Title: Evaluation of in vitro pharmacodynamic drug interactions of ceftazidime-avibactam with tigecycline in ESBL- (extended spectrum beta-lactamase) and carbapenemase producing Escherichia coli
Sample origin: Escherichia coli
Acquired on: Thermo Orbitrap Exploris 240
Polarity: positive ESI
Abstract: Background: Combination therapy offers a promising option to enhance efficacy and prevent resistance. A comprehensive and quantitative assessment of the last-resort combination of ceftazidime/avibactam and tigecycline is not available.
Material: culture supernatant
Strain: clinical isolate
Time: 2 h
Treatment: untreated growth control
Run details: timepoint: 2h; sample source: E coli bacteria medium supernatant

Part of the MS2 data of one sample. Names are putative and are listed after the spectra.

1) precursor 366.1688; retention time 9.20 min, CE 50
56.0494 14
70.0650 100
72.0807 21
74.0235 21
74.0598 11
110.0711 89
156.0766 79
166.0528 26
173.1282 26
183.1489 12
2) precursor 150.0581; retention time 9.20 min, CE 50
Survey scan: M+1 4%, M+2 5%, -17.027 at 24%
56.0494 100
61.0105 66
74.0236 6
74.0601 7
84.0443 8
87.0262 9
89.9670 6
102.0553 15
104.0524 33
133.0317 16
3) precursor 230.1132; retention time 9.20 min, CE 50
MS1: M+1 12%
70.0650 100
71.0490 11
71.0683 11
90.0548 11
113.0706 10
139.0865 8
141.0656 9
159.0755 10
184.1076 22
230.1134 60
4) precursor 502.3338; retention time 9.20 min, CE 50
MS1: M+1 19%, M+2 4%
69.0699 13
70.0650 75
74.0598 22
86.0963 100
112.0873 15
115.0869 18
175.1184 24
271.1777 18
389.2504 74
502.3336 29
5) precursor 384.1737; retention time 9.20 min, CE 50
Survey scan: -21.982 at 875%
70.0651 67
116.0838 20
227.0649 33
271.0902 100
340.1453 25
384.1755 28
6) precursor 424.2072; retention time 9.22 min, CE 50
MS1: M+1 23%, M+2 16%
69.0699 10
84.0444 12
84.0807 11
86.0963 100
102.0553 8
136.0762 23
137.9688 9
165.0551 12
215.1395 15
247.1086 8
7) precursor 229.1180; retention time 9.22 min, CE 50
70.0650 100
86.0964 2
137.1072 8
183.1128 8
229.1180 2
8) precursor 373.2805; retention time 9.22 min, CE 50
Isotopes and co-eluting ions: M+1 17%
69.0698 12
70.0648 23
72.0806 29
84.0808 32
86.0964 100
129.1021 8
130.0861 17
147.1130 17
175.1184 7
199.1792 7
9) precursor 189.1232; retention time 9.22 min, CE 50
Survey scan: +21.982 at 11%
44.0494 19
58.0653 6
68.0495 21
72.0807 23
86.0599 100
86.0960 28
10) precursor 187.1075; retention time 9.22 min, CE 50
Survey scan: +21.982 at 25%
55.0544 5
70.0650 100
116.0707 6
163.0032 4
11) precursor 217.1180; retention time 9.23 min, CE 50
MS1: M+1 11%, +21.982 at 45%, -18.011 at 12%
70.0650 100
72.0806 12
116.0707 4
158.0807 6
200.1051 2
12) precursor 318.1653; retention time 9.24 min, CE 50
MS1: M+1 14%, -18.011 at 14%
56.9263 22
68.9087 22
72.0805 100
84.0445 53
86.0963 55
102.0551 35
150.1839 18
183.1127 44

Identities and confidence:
1 (366.1688): C14H28N3O6S+; most likely C14H27N3O6S as [M+H]+. No structure assigned. Likely class: Polypeptides.
Annotated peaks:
  m/z 183.1489 C10H19N2O+
  m/z 173.1282 C8H17N2O2+
  m/z 166.0528 C5H12NO3S+
  m/z 156.0766 C6H10N3O2+
  m/z 110.0711 C5H8N3+
  m/z 74.0598 C3H8NO+
  m/z 74.0235 C2H4NO2+
  m/z 72.0807 C4H10N+
  m/z 70.0650 C4H8N+
  m/z 56.0494 C3H6N+
Candidates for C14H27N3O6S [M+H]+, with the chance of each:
  CC(C)C(NC(=O)C(N)C(C)O)C(=O)NC(CCS(C)=O)C(=O)O (in silico): 18%
  something else: 82%
2 (150.0581): Level 2: Methionine | C5H11NO2S | [M+H]+ | CSCCC(N)C(=O)O. (Organic acids and derivatives / Carboxylic acids and derivatives).
Annotated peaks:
  m/z 133.0317 C5H9O2S+
  m/z 104.0524 C4H10NS+
  m/z 102.0553 C4H8NO2+
  m/z 87.0262 C4H7S+
  m/z 84.0443 C4H6NO+
  m/z 74.0601 C3H8NO+
  m/z 74.0236 C2H4NO2+
  m/z 61.0105 C2H5S+
  m/z 56.0494 C3H6N+
3 (230.1132): Ion formula C9H16N3O4+; adduct and structure open. Likely class: Carboxylic acids and derivatives.
Annotated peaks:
  m/z 230.1134 C9H16N3O4+ precursor
  m/z 184.1076 C8H14N3O2+
  m/z 159.0755 C6H11N2O3+
  m/z 141.0656 C6H9N2O2+
  m/z 139.0865 C7H11N2O+
  m/z 113.0706 C5H9N2O+
  m/z 90.0548 C3H8NO2+
  m/z 71.0490 C4H7O+
  m/z 70.0650 C4H8N+
4 (502.3338): C22H44N7O6+; most likely C22H43N7O6 as [M+H]+. No structure assigned.
Annotated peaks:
  m/z 502.3336 C22H44N7O6+ precursor
  m/z 389.2504 C16H33N6O5+
  m/z 175.1184 C6H15N4O2+
  m/z 115.0869 C5H11N2O+
  m/z 112.0873 C5H10N3+
  m/z 86.0963 C5H12N+
  m/z 74.0598 C3H8NO+
  m/z 70.0650 C4H8N+
  m/z 69.0699 C5H9+
5 (384.1737): C15H27N3NaO7+; most likely C15H27N3O7 as [M+Na]+. No structure assigned.
Annotated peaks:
  m/z 384.1755 C15H27N3NaO7+ precursor
  m/z 271.0902 C9H16N2NaO6+
  m/z 70.0651 C4H8N+
6 (424.2072): C20H30N3O7+; most likely C20H29N3O7 as [M+H]+. No structure assigned. Likely class: Polypeptides.
Annotated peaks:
  m/z 215.1395 C10H19N2O3+
  m/z 165.0551 C9H9O3+
  m/z 136.0762 C8H10NO+
  m/z 102.0553 C4H8NO2+
  m/z 86.0963 C5H12N+
  m/z 84.0807 C5H10N+
  m/z 84.0444 C4H6NO+
  m/z 69.0699 C5H9+
Candidates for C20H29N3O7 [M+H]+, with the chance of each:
  Ile-Glu-Tyr, CCC(C)C(N)C(=O)NC(CCC(=O)O)C(=O)NC(Cc1ccc(O)cc1)C(=O)O: 53%
  Leu-Glu-Tyr, CC(C)CC(N)C(=O)NC(CCC(=O)O)C(=O)NC(Cc1ccc(O)cc1)C(=O)O: 5%
  something else: 42%
7 (229.1180): C10H17N2O4+; most likely C10H16N2O4 as [M+H]+. No structure assigned. Likely class: Carboxylic acids and derivatives.
Annotated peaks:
  m/z 229.1180 C10H17N2O4+ precursor
  m/z 183.1128 C9H15N2O2+
  m/z 137.1072 C8H13N2+
  m/z 70.0650 C4H8N+
8 (373.2805): Tentative: isoleucylisoleucyllysine (C18H36N4O4, [M+H]+), CCC(C)C(N)C(=O)NC(C(=O)NC(CCCCN)C(=O)O)C(C)CC, or a close isomer. (Organic Polymers / Polypeptides).
Annotated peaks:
  m/z 147.1130 C6H15N2O2+
  m/z 130.0861 C6H12NO2+
  m/z 129.1021 C6H13N2O+
  m/z 86.0964 C5H12N+
  m/z 84.0808 C5H10N+
  m/z 72.0806 C4H10N+
  m/z 70.0648 C4H8N+
9 (189.1232): C8H17N2O3+; most likely C8H16N2O3 as [M+H]+. No structure assigned. Likely class: Carboxylic acids and derivatives.
Annotated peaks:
  m/z 86.0960 C5H12N+
  m/z 86.0599 C4H8NO+
  m/z 72.0807 C4H10N+
  m/z 68.0495 C4H6N+
  m/z 58.0653 C3H8N+
  m/z 44.0494 C2H6N+
10 (187.1075): Ion formula C8H15N2O3+; adduct and structure open. May be an in-source fragment.
Annotated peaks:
  m/z 116.0707 C5H10NO2+
  m/z 70.0650 C4H8N+
  m/z 55.0544 C4H7+
11 (217.1180): C9H17N2O4+; most likely C9H16N2O4 as [M+H]+. No structure assigned. Likely class: Carboxylic acids and derivatives.
Annotated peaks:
  m/z 158.0807 C7H12NO3+
  m/z 72.0806 C4H10N+
  m/z 70.0650 C4H8N+
Candidates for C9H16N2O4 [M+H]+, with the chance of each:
  prolylthreonine, CC(O)C(NC(=O)C1CCCN1)C(=O)O: 47%
  H-thr-pro-oh, CC(O)C(N)C(=O)N1CCCC1C(=O)O: 4%
  something else: 49%
12 (318.1653): C13H24N3O6+; most likely C13H23N3O6 as [M+H]+. No structure assigned.
Annotated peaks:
  m/z 183.1127 C9H15N2O2+
  m/z 102.0551 C4H8NO2+
  m/z 86.0963 C5H12N+
  m/z 84.0445 C4H6NO+
  m/z 72.0805 C4H10N+
Candidates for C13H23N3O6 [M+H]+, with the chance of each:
  Glu-Val-Ala, CC(NC(=O)C(NC(=O)C(N)CCC(=O)O)C(C)C)C(=O)O: 21%
  something else: 79%
